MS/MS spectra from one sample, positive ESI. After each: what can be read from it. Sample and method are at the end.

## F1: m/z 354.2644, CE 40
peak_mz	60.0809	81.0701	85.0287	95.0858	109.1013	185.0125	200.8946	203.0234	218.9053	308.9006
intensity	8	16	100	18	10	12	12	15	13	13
ann	C3H10N+	C6H9+	C4H5O2+	C7H11+	C8H13+	-	-	-	-	-
ID: Ion formula C20H36NO4+; adduct and structure open. (p = 0.98).

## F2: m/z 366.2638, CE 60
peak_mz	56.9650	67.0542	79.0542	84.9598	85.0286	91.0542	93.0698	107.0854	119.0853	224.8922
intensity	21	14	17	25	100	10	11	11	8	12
ann	-	C5H7+	C6H7+	-	C4H5O2+	C7H7+	C7H9+	C8H11+	C9H11+	-
ID: Ion formula C21H36NO4+; adduct and structure open. Likely class: Fatty Acyls. (p = 0.99).

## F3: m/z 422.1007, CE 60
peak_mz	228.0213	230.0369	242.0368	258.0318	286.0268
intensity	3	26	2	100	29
ann	C13H7ClNO+	C13H9ClNO+	C14H9ClNO+	C14H9ClNO2+	C15H9ClNO3+
ID: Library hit: O-Des[2-aminoethyl]-O-carboxymethyl dehydroamlodipine; C20H20ClNO7; [M+H]+; CCOC(=O)c1c(COCC(=O)O)nc(C)c(C(=O)OC)c1-c1ccccc1Cl.

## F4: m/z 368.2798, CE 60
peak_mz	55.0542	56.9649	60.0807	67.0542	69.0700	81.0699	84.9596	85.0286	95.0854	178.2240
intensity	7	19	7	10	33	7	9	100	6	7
ann	C4H7+	-	C3H10N+	C5H7+	C5H9+	C6H9+	-	C4H5O2+	C7H11+	-
ID: Ion formula C21H38NO4+; adduct and structure open. (p = 1.00).

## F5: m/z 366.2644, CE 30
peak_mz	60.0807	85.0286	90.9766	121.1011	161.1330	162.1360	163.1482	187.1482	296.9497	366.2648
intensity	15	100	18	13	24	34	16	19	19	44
ann	C3H10N+	C4H5O2+	-	C9H13+	C12H17+	-	C12H19+	C14H19+	-	C21H36NO4+ (precursor)
ID: Level 3: CAR 14:3 | C21H35NO4 | [M+H]+. The chain is known only by its carbons and double bonds.

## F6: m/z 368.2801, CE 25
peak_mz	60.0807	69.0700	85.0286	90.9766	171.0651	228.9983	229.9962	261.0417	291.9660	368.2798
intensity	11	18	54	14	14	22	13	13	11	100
ann	C3H10N+	C5H9+	C4H5O2+	-	C8H11O4+	-	-	-	-	C21H38NO4+ (precursor)
ID: Ion formula C21H38NO4+; adduct and structure open. Likely class: Fatty Acyls. (p = 0.93).

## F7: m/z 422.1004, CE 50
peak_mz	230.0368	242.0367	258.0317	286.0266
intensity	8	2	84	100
ann	C13H9ClNO+	C14H9ClNO+	C14H9ClNO2+	C15H9ClNO3+
ID: O-Des[2-aminoethyl]-O-carboxymethyl dehydroamlodipine, C20H20ClNO7, [M+H]+, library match (level 2). SMILES CCOC(=O)c1c(COCC(=O)O)nc(C)c(C(=O)OC)c1-c1ccccc1Cl.

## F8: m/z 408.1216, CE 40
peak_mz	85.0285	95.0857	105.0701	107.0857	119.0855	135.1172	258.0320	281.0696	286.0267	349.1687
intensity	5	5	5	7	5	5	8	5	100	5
ann	C4H5O2+	C7H11+	C8H9+	C8H11+	C9H11+	-	-	-	C13H9F3O2S+•	-
ID: Ion C16H21F3N3O4S+; neutral C16H20F3N3O4S, RDBE 7; structure open.

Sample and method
Organism listed for the study: Homo sapiens
Data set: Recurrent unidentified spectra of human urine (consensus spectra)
